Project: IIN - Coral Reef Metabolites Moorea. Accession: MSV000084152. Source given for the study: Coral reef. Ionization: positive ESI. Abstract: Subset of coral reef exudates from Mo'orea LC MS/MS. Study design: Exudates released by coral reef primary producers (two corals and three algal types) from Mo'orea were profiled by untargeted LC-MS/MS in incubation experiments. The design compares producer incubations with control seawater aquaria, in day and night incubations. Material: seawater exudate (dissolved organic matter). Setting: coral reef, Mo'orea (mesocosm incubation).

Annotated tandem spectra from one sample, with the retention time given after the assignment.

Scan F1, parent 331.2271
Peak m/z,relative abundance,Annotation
83.0493,100,C5H7O+
299.2004,30,C20H27O2+ (CH4O lost)
201.1275,20,C14H17O+ (C7H14O2 lost)
197.1326,18,C15H17+ (C6H14O3 lost)
253.1951,17,C19H25+ (C2H6O3 lost)
105.0700,15,C8H9+
271.2055,15,C19H27O+ (C2H4O2 lost)
159.1170,14,C12H15+ (C9H16O3 lost)
281.1887,14,
145.1013,14,C11H13+ (C10H18O3 lost)
173.1326,14,C13H17+ (C8H14O3 lost)
109.1013,13,C8H13+
131.0856,13,C10H11+
119.0856,13,C9H11+
81.0701,12,C6H9+
95.0856,11,C7H11+
157.1013,11,C12H13+ (C9H18O3 lost)
183.1170,10,C14H15+ (C7H16O3 lost)
93.0699,10,C7H9+
107.0856,10,C8H11+
215.1433,10,C15H19O+ (C6H12O2 lost)
147.1170,10,C11H15+ (C10H16O3 lost)
Result: Ion formula C21H31O3+; adduct and structure open. RT 640 s.

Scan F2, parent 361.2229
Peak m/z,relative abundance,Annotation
129.0184,100,C5H5O4+
185.0812,48,C9H13O4+ (C9H20O3 lost)
157.0134,8,C6H5O5+
139.0028,4,
320.2127,3,
111.0077,2,C5H3O3+
Result: [M+H]+ of Tributyl citrate (C18H32O7); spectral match. CCCCOC(=O)CC(O)(CC(=O)OCCCC)C(=O)OCCCC. RT 648 s.

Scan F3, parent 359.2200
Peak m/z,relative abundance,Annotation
105.0700,100,C8H9+
243.1381,88,C16H19O2+ (C6H12O2 lost)
145.1013,79,C11H13+
299.2004,71,C20H27O2+ (C2H4O2 lost)
109.1013,68,C8H13+
81.0701,60,C6H9+
119.0856,56,C9H11+
91.0543,50,C7H7+
133.1012,46,C10H13+
157.1014,46,C12H13+
131.0856,43,C10H11+
95.0856,40,C7H11+
177.0912,40,C11H13O2+ (C11H18O2 lost)
257.1537,39,C17H21O2+ (C5H10O2 lost)
197.1325,36,C15H17+ (C7H14O4 lost)
143.0856,33,C11H11+
93.0700,33,C7H9+
107.0856,31,C8H11+
231.1383,29,C15H19O2+ (C7H12O2 lost)
171.1169,26,C13H15+ (C9H16O4 lost)
121.1013,24,C9H13+
147.1170,24,C11H15+
Result: Ion formula C22H31O4+; adduct and structure open. RT 632 s.

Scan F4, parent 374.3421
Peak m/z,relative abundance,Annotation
374.3415,100,C25H44NO+ (precursor)
85.1013,12,C6H13+
114.1278,11,C7H16N+
135.0804,3,C9H11O+
166.1228,2,C10H16NO+
126.1278,2,C8H16N+
261.2213,2,C18H29O+ (C7H15N lost)
292.2633,2,C19H34NO+ (C6H10 lost)
248.2009,2,C16H26NO+ (C9H18 lost)
127.1482,1,C9H19+
191.1431,1,C13H19O+ (C12H25N lost)
83.0857,1,C6H11+
356.3310,1,C25H42N+ (H2O lost)
Result: Likely formula C25H43NO ([M+H]+, ion C25H44NO+). Class: Benzene and substituted derivatives. RT 599 s.

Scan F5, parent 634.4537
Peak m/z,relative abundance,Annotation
89.0599,100,C4H9O2+ (*CCOCCO)
133.0861,73,C6H13O3+ (*CCOCCOCCO)
291.2319,39,C19H31O2+ (*CCOCCOc1ccc(CCCCCCCCC)cc1)
247.2060,26,C17H27O+ (*CCOc1ccc(CCCCCCCCC)cc1)
85.1014,22,C6H13+ (*CCCCCC)
121.0649,22,C8H9O+
177.1126,21,C8H17O4+ (*CCOCCOCCOCCO)
87.0443,20,C4H7O2+
165.0913,14,C10H13O2+
147.0806,11,C10H11O+
617.4279,10,C33H61O10+ (NH3 lost)
131.0705,8,C6H11O3+
335.2584,7,C21H35O3+ (*CCOCCOCCOc1ccc(CCCCCCCCC)cc1)
149.0964,7,C10H13O+
209.1175,5,C12H17O3+
163.1120,5,C11H15O+
447.3471,5,
135.0806,4,C9H11O+
491.2849,4,C24H43O10+ (*c1ccc(OCCOCCOCCOCCOCCOCCOCCOCCOCCO)cc1)
175.0969,4,C8H15O4+
273.2214,4,C19H29O+
634.4568,3,C33H64NO10+ (precursor)
Result: Putatively Nonoxynol-9 (C33H60O10, [M+NH4]+): CCCCCCCCCc1ccc(OCCOCCOCCOCCOCCOCCOCCOCCOCCO)cc1. Class: Phenol ethers. RT 639 s.

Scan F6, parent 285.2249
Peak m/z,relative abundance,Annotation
285.2247,100,C17H33OS+ (precursor)
95.0857,13,C7H11+ (C10H22OS lost)
109.1014,13,C8H13+ (C9H20OS lost)
81.0702,10,C6H9+
83.0858,9,C6H11+
97.1014,9,C7H13+ (C10H20OS lost)
123.1170,8,C9H15+ (C8H18OS lost)
77.0059,5,C2H5OS+
111.1170,5,C8H15+ (C9H18OS lost)
137.1327,4,C10H17+ (C7H16OS lost)
147.0840,3,C7H15OS+ (C10H18 lost)
235.2424,3,C17H31+ (H2OS lost)
91.0214,3,C3H7OS+ (C14H26 lost)
151.1484,2,C11H19+ (C6H14OS lost)
105.0370,2,C4H9OS+ (C13H24 lost)
133.0684,2,C6H13OS+ (C11H20 lost)
125.1326,2,C9H17+ (C8H16OS lost)
119.0527,2,C5H11OS+ (C12H22 lost)
161.0995,2,C8H17OS+ (C9H16 lost)
165.1640,2,C12H21+ (C5H12OS lost)
119.0858,2,C9H11+ (C8H22OS lost)
179.1798,1,C13H23+ (C4H10OS lost)
Result: Likely formula C17H32OS ([M+H]+, ion C17H33OS+). RT 645 s.

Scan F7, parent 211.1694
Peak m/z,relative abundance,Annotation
211.1693,100,C13H23O2+ (precursor)
95.0856,87,C7H11+ (C6H12O2 lost)
109.1013,74,C8H13+ (C5H10O2 lost)
123.0805,48,C8H11O+ (C5H12O lost)
165.1640,35,C12H21+ (CH2O2 lost)
123.1168,31,C9H15+ (C4H8O2 lost)
83.0857,27,C6H11+ (C7H12O2 lost)
127.0754,26,C7H11O2+ (C6H12 lost)
97.1013,24,C7H13+ (C6H10O2 lost)
81.0701,21,C6H9+ (C7H14O2 lost)
141.0910,20,C8H13O2+ (C5H10 lost)
137.0962,16,C9H13O+ (C4H10O lost)
109.0649,16,C7H9O+ (C6H14O lost)
85.1013,14,C6H13+ (C7H10O2 lost)
113.0597,8,C6H9O2+ (C7H14 lost)
95.0492,8,C6H7O+ (C7H16O lost)
155.1068,7,C9H15O2+ (C4H8 lost)
85.0649,7,C5H9O+ (C8H14O lost)
125.0598,6,C7H9O2+ (C6H14 lost)
99.0805,5,C6H11O+ (C7H12O lost)
111.1169,5,C8H15+ (C5H8O2 lost)
83.0493,5,C5H7O+ (C8H16O lost)
Result: Likely formula C13H22O2 ([M+H]+, ion C13H23O2+). RT 605 s.

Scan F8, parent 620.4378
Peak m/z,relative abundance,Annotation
89.0599,100,C4H9O2+
133.0861,72,C6H13O3+
277.2163,42,C18H29O2+
233.1903,31,C16H25O+
121.0648,29,C8H9O+
177.1127,21,C8H17O4+
165.0914,20,C10H13O2+
87.0442,19,C4H7O2+
603.4122,16,C32H59O10+ (NH3 lost)
147.0807,15,C10H11O+
491.2845,10,C24H43O10+ (C8H19N lost)
321.2417,10,C20H33O3+
131.0706,7,C6H11O3+
620.4395,7,C32H62NO10+ (precursor)
191.1067,7,C12H15O2+
447.3478,7,
209.1175,6,C12H17O3+
149.0967,6,C10H13O+
119.0857,5,C9H11+
175.0968,4,C8H15O4+
93.0699,4,C7H9+
342.3159,4,
Result: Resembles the [M+NH4]+ spectrum of Nonoxynol-9 (CCCCCCCCCc1ccc(OCCOCCOCCOCCOCCOCCOCCOCCOCCO)cc1, m/z 634.4525); the precursor differs by -CH2. Likely C32H58O10, observed as [M+NH4]+. Probably one CH2 fewer (demethylated form or lower homolog); the site is not known. The link is tentative. RT 623 s.

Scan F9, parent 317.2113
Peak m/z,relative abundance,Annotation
207.1019,100,C12H15O3+ (C8H14 lost)
299.2011,19,C20H27O2+ (H2O lost)
111.1170,16,C8H15+
243.1384,16,C16H19O2+ (C4H10O lost)
133.1013,15,C10H13+ (C10H16O3 lost)
145.1013,13,C11H13+ (C9H16O3 lost)
119.0857,13,C9H11+ (C11H18O3 lost)
151.0392,12,C8H7O3+ (C12H22 lost)
105.0700,11,C8H9+
189.0910,11,C12H13O2+ (C8H16O lost)
109.1014,10,C8H13+
161.0963,10,C11H13O+ (C9H16O2 lost)
139.0391,10,C7H7O3+ (C13H22 lost)
157.1013,9,C12H13+ (C8H16O3 lost)
143.0857,9,C11H11+ (C9H18O3 lost)
131.0856,8,C10H11+ (C10H18O3 lost)
177.0911,8,C11H13O2+ (C9H16O lost)
95.0868,7,
93.0711,7,
81.0712,7,
107.0856,7,C8H11+
197.1324,7,C15H17+ (C5H12O3 lost)
Result: Ion formula C20H29O3+; adduct and structure open. RT 628 s.

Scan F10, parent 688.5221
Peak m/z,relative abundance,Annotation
89.0599,100,C4H9O2+
133.0862,52,C6H13O3+
85.1014,16,C6H13+
177.1127,14,C8H17O4+
87.0443,11,C4H7O2+
380.3322,11,
117.0914,10,C6H13O2+
368.3324,10,C26H42N+
257.2482,7,C16H33O2+
591.4056,7,
111.1169,5,C8H15+
97.1012,5,C7H13+
547.4706,4,
105.0701,4,C8H9+
119.0859,3,
95.0858,2,
99.1173,2,
131.0704,2,
382.3461,2,
356.3328,2,
Result: Likely formula C34H70O12 ([M+NH4]+, ion C34H74NO12+). RT 649 s.
Chance of each structure for C34H70O12 [M+NH4]+: CCCCCCCCCCCCOCCOCCOCCOCCOCCOCCOCCOCCOCCOCCOCCO: 0.46 | CCCCCCCCCCOCC(C)OCC(C)OCCOCCOCCOCCOCCOCCOCCOCCOCCO (in silico): 0.06 | none of these: 0.48

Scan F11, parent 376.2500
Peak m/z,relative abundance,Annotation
177.0912,100,C11H13O2+ (C11H21NO2 lost)
109.1013,61,C8H13+
133.1013,56,C10H13+
105.0700,51,C8H9+
299.2003,48,C20H27O2+ (C2H7NO2 lost)
91.0543,42,C7H7+
131.0857,33,C10H11+
149.0963,25,C10H13O+
135.0441,21,C8H7O2+
243.1381,21,C16H19O2+ (C6H15NO2 lost)
121.1013,18,C9H13+
95.0856,14,C7H11+
81.0701,12,C6H9+
123.1169,12,C9H15+
231.1383,11,C15H19O2+ (C7H15NO2 lost)
93.0700,11,C7H9+
119.0856,9,C9H11+
217.1228,8,C14H17O2+ (C8H17NO2 lost)
145.1013,8,C11H13+
159.0806,7,C11H11O+
205.1225,7,C13H17O2+ (C9H17NO2 lost)
157.1014,7,C12H13+
Result: Likely formula C22H30O4 ([M+NH4]+, ion C22H34NO4+). RT 628 s.

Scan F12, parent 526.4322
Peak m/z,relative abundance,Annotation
89.0599,100,
133.0862,74,
85.1014,28,C6H13+
177.1125,22,
327.2016,18,C14H31O8+ (C13H29N lost)
509.4062,16,C27H57O8+ (NH3 lost)
227.2012,7,C14H27O2+
117.0911,5,C6H13O2+
111.1171,5,C8H15+
315.2902,4,
271.2633,4,
447.3474,4,
221.1386,4,
239.1493,4,
526.4307,4,C27H60NO8+ (precursor)
83.0859,3,
99.1170,3,
113.1326,3,
97.1014,3,
87.0443,3,
283.1757,3,
125.1326,2,
Result: Likely formula C27H56O8 ([M+NH4]+, ion C27H60NO8+). Class: Organooxygen compounds. RT 651 s.
Chance of each structure for C27H56O8 [M+NH4]+: CCCCCCCCCCCCCOCCOCCOCCOCCOCCOCCOCCO: 0.19 | CCCCCCCCCCCC(C)OCCOCCOCCOCCOCCOCCOCCO (in silico): 0.10 | none of these: 0.71

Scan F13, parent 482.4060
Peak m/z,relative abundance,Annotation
89.0599,100,
133.0862,70,
85.1014,32,C6H13+
283.1754,31,C12H27O7+ (C13H29N lost)
465.3795,26,C25H53O7+ (NH3 lost)
177.1125,23,
111.1170,5,C8H15+
239.1492,4,C10H23O6+
447.3479,4,
195.1231,4,C8H19O5+
83.0858,3,
97.1014,3,
99.1169,3,
113.1326,3,
221.1385,3,
117.0912,3,
271.2633,3,
315.2897,3,
87.0443,2,
125.1326,2,
107.0705,2,
Result: Likely formula C25H52O7 ([M+NH4]+, ion C25H56NO7+). Class: Organooxygen compounds. RT 650 s.
Chance of each structure for C25H52O7 [M+NH4]+: CCCCCCCCCCCCCOCCOCCOCCOCCOCCOCCO: 0.30 | CC(C)CCCCCCCCCCOCCOCCOCCOCCOCCOCCO: 0.09 | none of these: 0.61

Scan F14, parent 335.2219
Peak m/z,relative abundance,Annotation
81.0701,100,C6H9+
177.0912,56,C11H13O2+ (C9H18O2 lost)
271.2055,51,C19H27O+ (CH2O2 + H2O lost)
91.0543,37,C7H7+
299.2005,35,C20H27O2+ (2 H2O lost)
317.2114,33,C20H29O3+ (H2O lost)
231.1382,32,C15H19O2+ (C5H12O2 lost)
95.0856,32,C7H11+
105.0699,29,C8H9+
131.0857,28,C10H11+
243.1382,27,
215.1433,26,C15H19O+ (C5H12O3 lost)
133.1013,26,C10H13+
145.1013,25,C11H13+ (C9H18O4 lost)
109.1013,24,C8H13+
119.0856,24,C9H11+
197.1325,23,
107.0856,21,C8H11+
159.1170,21,C12H15+ (C8H16O4 lost)
125.0235,21,C6H5O3+
243.2108,20,C18H27+ (C2H4O4 lost)
201.1275,19,C14H17O+ (C6H14O3 lost)
Result: Likely formula C20H30O4 ([M+H]+, ion C20H31O4+). RT 616 s.
Chance of each structure for C20H30O4 [M+H]+: CC(C)=CCCC(C)C1C(O)CC(C)=CCC=C2C(=O)OC(O)C21: 0.06 | CC1C2=CC(=O)OC2(O)CC2C1CCC1C(C)(C)CCC(O)C21C: 0.06 | CC(C)=CCCC(C)C1C2=C(C(=O)OC2O)C2CC2C(C)CC1O: 0.05 | none of these: 0.83

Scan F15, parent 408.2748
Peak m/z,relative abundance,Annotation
299.2003,100,C20H27O2+ (C3H11NO3 lost)
243.1380,68,
105.0699,26,C8H9+
359.2220,26,C22H31O4+ (CH7NO lost)
109.1012,25,C8H13+
145.1012,22,C11H13+
257.1535,22,
177.0910,20,C11H13O2+
81.0700,15,C6H9+
95.0855,14,C7H11+
133.1012,14,C10H13+
119.0856,14,C9H11+
231.1381,14,C15H19O2+ (C8H19NO3 lost)
157.1013,13,C12H13+
259.1691,13,C17H23O2+ (C6H15NO3 lost)
91.0542,12,C7H7+
191.1067,11,C12H15O2+
197.1325,11,C15H17+
131.0856,11,C10H11+
107.0855,9,C8H11+
143.0856,9,C11H11+
199.1482,8,C15H19+
Result: Likely formula C23H34O5 ([M+NH4]+, ion C23H38NO5+). RT 613 s.

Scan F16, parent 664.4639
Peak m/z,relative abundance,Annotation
89.0599,100,C4H9O2+
133.0861,77,C6H13O3+
277.2161,44,C18H29O2+
233.1902,29,
177.1125,23,C8H17O4+
87.0442,23,C4H7O2+
121.0649,22,C8H9O+
147.0806,16,C10H11O+
165.0912,15,C10H13O2+
647.4373,14,C34H63O11+ (NH3 lost)
131.0702,10,C6H11O3+
321.2425,10,C20H33O3+
664.4609,8,C34H66NO11+ (precursor)
175.0970,6,C8H15O4+
209.1174,6,C12H17O3+
447.3463,6,
535.3092,5,
191.1070,5,C12H15O2+
149.0964,5,C10H13O+
259.2054,5,
370.3449,5,
163.1119,4,C11H15O+
Result: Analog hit: Nonoxynol-9 | CCCCCCCCCc1ccc(OCCOCCOCCOCCOCCOCCOCCOCCOCCO)cc1 | [M+NH4]+ | delta +30.0106 | +CH2O. So [M+NH4]+ of C34H62O11. The link is tentative. RT 622 s.

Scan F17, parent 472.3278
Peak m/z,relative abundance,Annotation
117.0548,100,C5H9O3+
121.0649,16,C8H9O+
412.2861,13,
165.0915,12,C10H13O2+
277.2166,11,C18H29O2+ (C7H17NO5 lost)
233.1903,10,C16H25O+
161.0812,10,C7H13O4+
343.1758,9,C17H27O7+ (C8H19N lost)
472.3282,9,C25H46NO7+ (precursor)
209.1176,8,C12H17O3+
361.1868,6,
147.0803,6,C10H11O+
87.0443,5,C4H7O2+
93.0702,4,
197.1175,3,
440.3906,3,
81.0702,3,
145.1018,3,
135.0804,3,
89.0598,3,
249.1326,3,
121.1013,3,
Result: Likely formula C25H42O7 ([M+NH4]+, ion C25H46NO7+). Class: Benzene and substituted derivatives. RT 645 s.
Chance of each structure for C25H42O7 [M+NH4]+: COC(=O)COCCOCCOCCOCCOc1ccc(C(C)(C)CC(C)(C)C)cc1 (in silico): 0.21 | CCCCCCCCc1ccc(OCCOCCOCCOCCOCC(=O)OC)cc1: 0.04 | none of these: 0.75

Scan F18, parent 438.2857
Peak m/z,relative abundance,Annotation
89.0599,100,
133.0861,83,
239.1492,70,C10H23O6+ (C14H17N lost)
297.1849,57,
421.3530,56,
85.1014,43,C6H13+
279.1743,23,
253.1589,23,
269.1904,19,
177.1126,18,
251.1797,17,
311.2004,17,C21H27O2+ (C3H13NO4 lost)
195.1173,16,C15H15+
157.1015,13,C12H13+
241.1227,13,
329.2115,11,C21H29O3+ (C3H11NO3 lost)
199.1119,10,C14H15O+
213.1280,10,C15H17O+
83.0494,10,C5H7O+
183.1171,10,C14H15+
209.1332,9,C16H17+
171.1170,9,C13H15+
Result: Likely formula C24H36O6 ([M+NH4]+, ion C24H40NO6+). RT 646 s.
